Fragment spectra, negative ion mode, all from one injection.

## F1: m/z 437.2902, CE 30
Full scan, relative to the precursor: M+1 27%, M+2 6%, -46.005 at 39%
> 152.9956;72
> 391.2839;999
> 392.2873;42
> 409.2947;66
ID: The ion is C25H41O6-. Class: Steroids and steroid derivatives. Observed at 5.2 min.
Peaks: m/z 409.2947 C24H41O5- loss of CO | m/z 391.2839 C24H39O4- loss of CH2O2

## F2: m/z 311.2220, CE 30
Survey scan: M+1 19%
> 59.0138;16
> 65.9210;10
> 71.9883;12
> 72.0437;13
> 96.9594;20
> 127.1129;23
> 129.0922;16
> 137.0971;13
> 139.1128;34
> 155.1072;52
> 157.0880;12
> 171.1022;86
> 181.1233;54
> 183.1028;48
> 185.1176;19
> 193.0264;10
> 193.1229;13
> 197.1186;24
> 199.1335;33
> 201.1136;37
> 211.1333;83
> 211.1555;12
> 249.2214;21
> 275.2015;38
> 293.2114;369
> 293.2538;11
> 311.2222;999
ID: Ion C18H31O4-, likely [M-H]- of C18H32O4; structure open. Observed at 5.2 min.
Ranked candidates for C18H32O4 [M-H]-: CCCCCC1OC1CC1OC1CCCCCCCC(=O)O: 0.33 | something else: 0.67
Peaks: m/z 311.2222 C18H31O4- (precursor) | m/z 293.2114 C18H29O3- loss of H2O | m/z 275.2015 C18H27O2- loss of 2 H2O | m/z 249.2214 C17H29O- loss of CH2O3 | m/z 211.1333 C12H19O3- | m/z 201.1136 C10H17O4- | m/z 199.1335 C11H19O3- | m/z 197.1186 C11H17O3- | m/z 185.1176 C10H17O3- | m/z 183.1028 C10H15O3- | m/z 181.1233 C11H17O2- | m/z 171.1022 C9H15O3- | m/z 155.1072 C9H15O2- | m/z 139.1128 C9H15O- | m/z 129.0922 C7H13O2- | m/z 127.1129 C8H15O- | m/z 59.0138 C2H3O2-

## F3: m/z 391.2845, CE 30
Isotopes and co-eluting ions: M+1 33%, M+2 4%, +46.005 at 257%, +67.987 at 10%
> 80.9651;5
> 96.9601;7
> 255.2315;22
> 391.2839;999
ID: The ion is C24H39O4-. May be an in-source fragment. Observed at 5.2 min.
Peaks: m/z 391.2839 C24H39O4- (precursor) | m/z 255.2315 C16H31O2-

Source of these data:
Organism: Mus musculus
Mass spectrometer: Thermo Orbitrap Exploris 120
Dose: 0 mg/kg
Treatment: saline control (gavage)
Extract: 80% methanol-water
Time: 8 weeks
Strain: C57BL/6J
Material: ileal contents
Project: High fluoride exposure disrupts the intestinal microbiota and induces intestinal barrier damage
